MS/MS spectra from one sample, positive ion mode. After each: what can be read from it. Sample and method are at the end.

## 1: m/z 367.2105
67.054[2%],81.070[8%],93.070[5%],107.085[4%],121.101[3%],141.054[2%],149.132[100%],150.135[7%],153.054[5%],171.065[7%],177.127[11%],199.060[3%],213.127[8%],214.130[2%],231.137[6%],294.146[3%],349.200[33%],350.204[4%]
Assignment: The ion is C20H31O6+. Confidence 0.99. Retention time: 5.2 min.
Peaks: 349.200 C20H29O5+ (H2O lost); 231.137 C15H19O2+; 177.127 C12H17O+; 171.065 C8H11O4+; 153.054 C8H9O3+; 149.132 C11H17+; 107.085 C8H11+; 93.070 C7H9+; 81.070 C6H9+

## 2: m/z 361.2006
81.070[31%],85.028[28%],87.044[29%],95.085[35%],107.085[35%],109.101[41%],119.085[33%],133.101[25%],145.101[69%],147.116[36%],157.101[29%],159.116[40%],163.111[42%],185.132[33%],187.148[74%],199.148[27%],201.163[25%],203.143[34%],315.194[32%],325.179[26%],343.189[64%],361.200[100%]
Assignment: The ion is C21H29O5+. Confidence 1.00. Retention time: 5.2 min.
Peaks: 361.200 precursor; 343.189 C21H27O4+ (H2O lost); 325.179 C21H25O3+ (2 H2O lost); 315.194 C20H27O3+ (CH2O2 lost); 203.143 C14H19O+; 201.163 C15H21+; 199.148 C15H19+; 187.148 C14H19+; 185.132 C14H17+; 163.111 C11H15O+; 159.116 C12H15+; 157.101 C12H13+; 145.101 C11H13+; 119.085 C9H11+; 109.101 C8H13+; 107.085 C8H11+; 95.085 C7H11+; 87.044 C4H7O2+; 85.028 C4H5O2+; 81.070 C6H9+

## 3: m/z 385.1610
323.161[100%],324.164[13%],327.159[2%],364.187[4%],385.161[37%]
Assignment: Ion C20H26NaO6+, likely [M+Na]+ of C20H26O6; structure open. Confidence 0.98. Retention time: 5.2 min.
Peaks: 385.161 precursor; 323.161 C19H24NaO3+ (CH2O3 lost)

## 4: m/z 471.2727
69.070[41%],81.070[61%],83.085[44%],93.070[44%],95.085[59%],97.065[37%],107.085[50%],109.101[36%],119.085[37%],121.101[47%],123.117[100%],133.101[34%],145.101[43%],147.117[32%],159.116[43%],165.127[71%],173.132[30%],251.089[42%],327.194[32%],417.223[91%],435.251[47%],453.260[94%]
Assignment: The ion is C28H39O6+. Confidence 0.97. Retention time: 5.2 min.
Peaks: 435.251 C28H35O4+ (2 H2O lost); 327.194 C21H27O3+; 173.132 C13H17+; 165.127 C11H17O+; 159.116 C12H15+; 145.101 C11H13+; 123.117 C9H15+; 119.085 C9H11+; 109.101 C8H13+; 107.085 C8H11+; 97.065 C6H9O+; 95.085 C7H11+; 93.070 C7H9+; 83.085 C6H11+; 81.070 C6H9+; 69.070 C5H9+

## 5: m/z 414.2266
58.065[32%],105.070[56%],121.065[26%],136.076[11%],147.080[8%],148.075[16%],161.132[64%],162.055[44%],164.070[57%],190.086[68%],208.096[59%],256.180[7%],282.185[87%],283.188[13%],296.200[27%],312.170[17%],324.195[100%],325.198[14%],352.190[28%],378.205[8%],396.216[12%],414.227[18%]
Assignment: Ion C24H32NO5+, likely [M+H]+ of C24H31NO5; structure open. Confidence 0.79. Retention time: 5.2 min.
Peaks: 414.227 precursor; 396.216 C24H30NO4+ (H2O lost); 378.205 C24H28NO3+ (2 H2O lost); 352.190 C22H26NO3+ (C2H6O2 lost); 324.195 C21H26NO2+ (C3H6O3 lost); 296.200 C20H26NO+; 282.185 C19H24NO+; 208.096 C11H14NO3+; 190.086 C11H12NO2+; 164.070 C9H10NO2+; 162.055 C9H8NO2+; 161.132 C12H17+; 148.075 C9H10NO+; 147.080 C10H11O+; 136.076 C8H10NO+; 121.065 C8H9O+; 105.070 C8H9+; 58.065 C3H8N+

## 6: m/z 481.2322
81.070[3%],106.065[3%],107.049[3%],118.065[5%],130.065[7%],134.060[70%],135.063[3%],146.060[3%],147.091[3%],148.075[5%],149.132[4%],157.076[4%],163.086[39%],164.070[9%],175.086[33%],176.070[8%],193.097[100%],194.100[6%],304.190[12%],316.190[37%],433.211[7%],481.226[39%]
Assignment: The ion is C27H33N2O6+. Confidence 0.94. Retention time: 5.2 min.
Peaks: 433.211 C26H29N2O4+ (CH4O2 lost); 316.190 C19H26NO3+; 304.190 C18H26NO3+; 193.097 C10H13N2O2+; 176.070 C10H10NO2+; 175.086 C10H11N2O+; 164.070 C9H10NO2+; 163.086 C9H11N2O+; 148.075 C9H10NO+; 134.060 C8H8NO+; 130.065 C9H8N+; 118.065 C8H8N+

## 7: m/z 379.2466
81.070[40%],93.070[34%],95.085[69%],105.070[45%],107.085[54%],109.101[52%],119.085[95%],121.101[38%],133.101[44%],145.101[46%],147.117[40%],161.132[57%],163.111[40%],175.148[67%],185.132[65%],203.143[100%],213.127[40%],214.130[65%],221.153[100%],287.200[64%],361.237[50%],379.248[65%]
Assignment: The ion is C22H35O5+. Confidence 1.00. Retention time: 5.2 min.
Peaks: 379.248 precursor; 361.237 C22H33O4+ (H2O lost); 287.200 C19H27O2+ (C3H8O3 lost); 221.153 C14H21O2+; 203.143 C14H19O+; 185.132 C14H17+; 175.148 C13H19+; 163.111 C11H15O+; 161.132 C12H17+; 145.101 C11H13+; 119.085 C9H11+; 109.101 C8H13+; 107.085 C8H11+; 105.070 C8H9+; 95.085 C7H11+; 93.070 C7H9+; 81.070 C6H9+

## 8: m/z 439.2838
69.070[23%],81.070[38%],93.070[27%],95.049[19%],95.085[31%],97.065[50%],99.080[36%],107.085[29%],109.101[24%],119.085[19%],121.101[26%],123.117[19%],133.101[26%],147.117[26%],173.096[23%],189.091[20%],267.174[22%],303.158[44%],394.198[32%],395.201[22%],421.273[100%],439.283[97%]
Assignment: Ion formula probably C28H39O4+. Confidence 0.63. Retention time: 5.2 min.
Peaks: 439.283 precursor; 421.273 C28H37O3+ (H2O lost); 303.158 C18H23O4+; 267.174 C19H23O+; 189.091 C12H13O2+; 173.096 C12H13O+; 123.117 C9H15+; 119.085 C9H11+; 109.101 C8H13+; 107.085 C8H11+; 99.080 C6H11O+; 97.065 C6H9O+; 95.085 C7H11+; 95.049 C6H7O+; 93.070 C7H9+; 81.070 C6H9+; 69.070 C5H9+

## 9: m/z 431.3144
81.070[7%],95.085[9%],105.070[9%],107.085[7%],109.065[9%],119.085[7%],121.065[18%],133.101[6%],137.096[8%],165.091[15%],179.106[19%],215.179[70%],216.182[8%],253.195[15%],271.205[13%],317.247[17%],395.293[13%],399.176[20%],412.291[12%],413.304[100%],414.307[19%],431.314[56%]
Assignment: The ion is C27H43O4+. Confidence 1.00. Retention time: 5.2 min.
Peaks: 431.314 precursor; 413.304 C27H41O3+ (H2O lost); 395.293 C27H39O2+ (2 H2O lost); 317.247 C21H33O2+; 271.205 C19H27O+; 253.195 C19H25+; 215.179 C16H23+; 179.106 C11H15O2+; 165.091 C10H13O2+; 137.096 C9H13O+; 121.065 C8H9O+; 119.085 C9H11+; 109.065 C7H9O+; 107.085 C8H11+; 105.070 C8H9+; 95.085 C7H11+; 81.070 C6H9+

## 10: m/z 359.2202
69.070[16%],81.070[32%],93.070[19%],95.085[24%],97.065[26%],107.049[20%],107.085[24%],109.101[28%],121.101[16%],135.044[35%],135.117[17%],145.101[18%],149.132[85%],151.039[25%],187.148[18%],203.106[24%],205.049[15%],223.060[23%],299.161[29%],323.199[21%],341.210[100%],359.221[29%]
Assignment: The ion is C22H31O4+. Confidence 1.00. Retention time: 5.2 min.
Peaks: 359.221 precursor; 341.210 C22H29O3+ (H2O lost); 323.199 C22H27O2+ (2 H2O lost); 205.049 C11H9O4+; 203.106 C13H15O2+; 187.148 C14H19+; 151.039 C8H7O3+; 149.132 C11H17+; 145.101 C11H13+; 135.117 C10H15+; 135.044 C8H7O2+; 109.101 C8H13+; 107.085 C8H11+; 107.049 C7H7O+; 97.065 C6H9O+; 95.085 C7H11+; 93.070 C7H9+; 81.070 C6H9+; 69.070 C5H9+

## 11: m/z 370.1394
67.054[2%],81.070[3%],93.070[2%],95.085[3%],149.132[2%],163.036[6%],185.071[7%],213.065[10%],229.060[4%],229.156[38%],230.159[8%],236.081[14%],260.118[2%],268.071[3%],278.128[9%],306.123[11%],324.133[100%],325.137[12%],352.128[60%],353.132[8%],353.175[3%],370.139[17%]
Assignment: Ion C19H20N3O5+, likely [M+H]+ of C19H19N3O5; structure open. Confidence 0.98. Retention time: 5.2 min.
Peaks: 370.139 precursor; 352.128 C19H18N3O4+ (H2O lost); 324.133 C18H18N3O3+ (CH2O2 lost); 306.123 C18H16N3O2+ (CH2O2 + H2O lost); 278.128 C17H16N3O+ (C2H4O4 lost); 236.081 C14H10N3O+; 213.065 C12H9N2O2+; 185.071 C11H9N2O+

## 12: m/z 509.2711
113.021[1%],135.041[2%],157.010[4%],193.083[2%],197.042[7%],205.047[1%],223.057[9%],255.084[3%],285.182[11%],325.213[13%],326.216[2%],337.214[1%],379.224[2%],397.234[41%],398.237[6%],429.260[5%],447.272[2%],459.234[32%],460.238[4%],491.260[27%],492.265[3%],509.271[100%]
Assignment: Ion C25H42NaO9+, likely [M+Na]+ of C25H42O9; structure open. Confidence 0.99. Retention time: 5.3 min.
Peaks: 509.271 precursor; 491.260 C25H40NaO8+ (H2O lost); 447.272 C24H40NaO6+ (CH2O3 lost); 429.260 C24H38NaO5+ (CH4O4 lost); 325.213 C20H30NaO2+; 285.182 C17H26NaO2+; 255.084 C10H16NaO6+; 223.057 C9H12NaO5+; 197.042 C7H10NaO5+; 193.083 C9H14NaO3+; 157.010 C4H6NaO5+; 135.041 C6H8NaO2+

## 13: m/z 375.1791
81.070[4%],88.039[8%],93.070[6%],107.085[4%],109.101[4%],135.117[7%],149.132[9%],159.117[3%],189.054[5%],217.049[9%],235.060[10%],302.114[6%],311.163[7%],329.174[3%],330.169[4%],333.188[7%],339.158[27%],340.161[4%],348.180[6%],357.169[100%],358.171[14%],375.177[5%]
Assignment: Ion C21H27O6+, likely [M+H]+ of C21H26O6; structure open. Confidence 0.94. Retention time: 5.3 min.
Peaks: 375.177 precursor; 357.169 C21H25O5+ (H2O lost); 339.158 C21H23O4+ (2 H2O lost); 311.163 C20H23O3+ (CH2O2 + H2O lost); 235.060 C12H11O5+; 217.049 C12H9O4+; 189.054 C11H9O3+; 149.132 C11H17+; 135.117 C10H15+; 93.070 C7H9+; 81.070 C6H9+

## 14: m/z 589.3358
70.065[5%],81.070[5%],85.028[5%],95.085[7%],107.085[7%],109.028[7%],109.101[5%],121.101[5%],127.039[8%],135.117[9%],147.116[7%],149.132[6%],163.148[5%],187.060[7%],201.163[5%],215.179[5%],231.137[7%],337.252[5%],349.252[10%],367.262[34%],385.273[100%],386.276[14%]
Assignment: Ion C33H49O9+, likely [M+H]+ of C33H48O9; structure open. Confidence 0.91. Retention time: 5.3 min.
Peaks: 385.273 C25H37O3+; 367.262 C25H35O2+; 349.252 C25H33O+; 337.252 C24H33O+; 231.137 C15H19O2+; 215.179 C16H23+; 201.163 C15H21+; 187.060 C8H11O5+; 163.148 C12H19+; 149.132 C11H17+; 135.117 C10H15+; 127.039 C6H7O3+; 109.101 C8H13+; 109.028 C6H5O2+; 107.085 C8H11+; 95.085 C7H11+; 85.028 C4H5O2+; 81.070 C6H9+

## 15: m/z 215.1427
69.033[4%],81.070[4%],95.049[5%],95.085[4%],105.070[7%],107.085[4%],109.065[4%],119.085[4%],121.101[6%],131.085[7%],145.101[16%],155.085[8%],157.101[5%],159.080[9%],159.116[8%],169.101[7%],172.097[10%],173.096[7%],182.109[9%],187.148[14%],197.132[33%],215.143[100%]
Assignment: The ion is C15H19O+. Possibly formed in the source. Confidence 1.00. Retention time: 5.3 min.
Peaks: 215.143 precursor; 197.132 C15H17+ (H2O lost); 187.148 C14H19+ (CO lost); 182.109 C14H14+•; 173.096 C12H13O+ (C3H6 lost); 169.101 C13H13+ (C2H6O lost); 159.116 C12H15+ (C3H4O lost); 159.080 C11H11O+ (C4H8 lost); 157.101 C12H13+ (C3H6O lost); 155.085 C12H11+ (C3H8O lost); 145.101 C11H13+ (C4H6O lost); 131.085 C10H11+ (C5H8O lost); 119.085 C9H11+ (C6H8O lost); 109.065 C7H9O+; 107.085 C8H11+; 105.070 C8H9+; 95.085 C7H11+; 95.049 C6H7O+; 81.070 C6H9+; 69.033 C4H5O+

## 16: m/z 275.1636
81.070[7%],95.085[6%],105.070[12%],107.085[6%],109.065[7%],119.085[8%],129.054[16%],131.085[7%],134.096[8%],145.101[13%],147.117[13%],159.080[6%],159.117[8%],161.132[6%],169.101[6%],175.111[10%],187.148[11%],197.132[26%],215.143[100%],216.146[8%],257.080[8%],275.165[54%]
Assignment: The ion is C17H23O3+. Confidence 1.00. Retention time: 5.3 min.
Peaks: 275.165 precursor; 215.143 C15H19O+ (C2H4O2 lost); 197.132 C15H17+ (C2H6O3 lost); 187.148 C14H19+ (C3H4O3 lost); 175.111 C12H15O+; 169.101 C13H13+; 161.132 C12H17+; 159.117 C12H15+; 159.080 C11H11O+; 145.101 C11H13+; 131.085 C10H11+; 129.054 C6H9O3+; 119.085 C9H11+; 109.065 C7H9O+; 107.085 C8H11+; 105.070 C8H9+; 95.085 C7H11+; 81.070 C6H9+

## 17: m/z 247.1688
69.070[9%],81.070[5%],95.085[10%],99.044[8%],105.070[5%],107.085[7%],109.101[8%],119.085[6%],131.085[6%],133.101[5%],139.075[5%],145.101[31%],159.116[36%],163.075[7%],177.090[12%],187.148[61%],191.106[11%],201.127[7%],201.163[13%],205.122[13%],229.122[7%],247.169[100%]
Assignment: The ion is C16H23O2+. Confidence 1.00. Retention time: 5.3 min.
Peaks: 247.169 precursor; 205.122 C13H17O2+ (C3H6 lost); 201.163 C15H21+ (CH2O2 lost); 201.127 C14H17O+ (C2H6O lost); 191.106 C12H15O2+ (C4H8 lost); 187.148 C14H19+ (C2H4O2 lost); 177.090 C11H13O2+ (C5H10 lost); 163.075 C10H11O2+ (C6H12 lost); 159.116 C12H15+ (C4H8O2 lost); 145.101 C11H13+; 139.075 C8H11O2+; 131.085 C10H11+; 119.085 C9H11+; 109.101 C8H13+; 107.085 C8H11+; 105.070 C8H9+; 99.044 C5H7O2+; 95.085 C7H11+; 81.070 C6H9+; 69.070 C5H9+

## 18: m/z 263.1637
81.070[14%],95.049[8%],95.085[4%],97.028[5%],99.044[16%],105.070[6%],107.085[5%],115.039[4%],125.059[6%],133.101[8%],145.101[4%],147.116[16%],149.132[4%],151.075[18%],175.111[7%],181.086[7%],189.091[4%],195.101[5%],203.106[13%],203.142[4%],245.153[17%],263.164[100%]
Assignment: Ion C16H23O3+, likely [M+H]+ of C16H22O3; structure open. Confidence 0.87. Retention time: 5.3 min.
Peaks: 263.164 precursor; 245.153 C16H21O2+ (H2O lost); 203.142 C14H19O+ (C2H4O2 lost); 203.106 C13H15O2+ (C3H8O lost); 195.101 C11H15O3+ (C5H8 lost); 189.091 C12H13O2+ (C4H10O lost); 181.086 C10H13O3+ (C6H10 lost); 175.111 C12H15O+ (C4H8O2 lost); 151.075 C9H11O2+; 149.132 C11H17+; 145.101 C11H13+; 125.059 C7H9O2+; 115.039 C5H7O3+; 107.085 C8H11+; 105.070 C8H9+; 99.044 C5H7O2+; 97.028 C5H5O2+; 95.085 C7H11+; 95.049 C6H7O+; 81.070 C6H9+

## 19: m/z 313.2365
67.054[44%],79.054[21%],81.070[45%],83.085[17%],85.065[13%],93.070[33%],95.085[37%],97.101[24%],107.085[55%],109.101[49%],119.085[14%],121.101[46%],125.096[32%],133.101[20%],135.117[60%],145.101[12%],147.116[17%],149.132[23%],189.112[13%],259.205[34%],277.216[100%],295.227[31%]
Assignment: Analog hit: FA 18:2;O3 | [M+H-H2O]+ | delta +2.0157 | +H2. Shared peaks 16, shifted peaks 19. That gives C18H33O4+. Reads as two more hydrogens (a reduced form). The link is tentative. Retention time: 5.3 min.
Peaks: 295.227 C18H31O3+ (H2O lost); 277.216 C18H29O2+ (2 H2O lost); 259.205 C18H27O+ (3 H2O lost); 149.132 C11H17+; 145.101 C11H13+; 135.117 C10H15+; 125.096 C8H13O+; 119.085 C9H11+; 109.101 C8H13+; 107.085 C8H11+; 97.101 C7H13+; 95.085 C7H11+; 93.070 C7H9+; 85.065 C5H9O+; 83.085 C6H11+; 81.070 C6H9+; 79.054 C6H7+; 67.054 C5H7+

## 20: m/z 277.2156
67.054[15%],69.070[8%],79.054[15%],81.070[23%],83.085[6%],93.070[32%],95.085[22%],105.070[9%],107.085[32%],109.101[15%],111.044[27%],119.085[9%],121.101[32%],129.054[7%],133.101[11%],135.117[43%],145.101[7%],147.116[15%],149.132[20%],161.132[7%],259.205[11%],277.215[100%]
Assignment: The ion is C18H29O2+. Confidence 1.00. May be an in-source fragment of scan 19. Retention time: 5.4 min.
Peaks: 277.215 precursor; 259.205 C18H27O+ (H2O lost); 161.132 C12H17+; 149.132 C11H17+; 145.101 C11H13+; 135.117 C10H15+; 119.085 C9H11+; 111.044 C6H7O2+; 109.101 C8H13+; 107.085 C8H11+; 105.070 C8H9+; 95.085 C7H11+; 93.070 C7H9+; 83.085 C6H11+; 81.070 C6H9+; 79.054 C6H7+; 69.070 C5H9+; 67.054 C5H7+

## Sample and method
Species: Alternaria
MS platform: Q Exactive
Study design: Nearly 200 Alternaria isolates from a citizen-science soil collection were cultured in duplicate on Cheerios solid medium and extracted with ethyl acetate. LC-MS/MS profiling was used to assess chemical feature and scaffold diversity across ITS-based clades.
Material: fungal culture extract
Extract: ethyl acetate
Method: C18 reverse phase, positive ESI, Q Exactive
Time: 3 weeks
Study: Chemical and Genetic Fungal Diversity
Keywords: LCMS, ALTERNARIA
Repository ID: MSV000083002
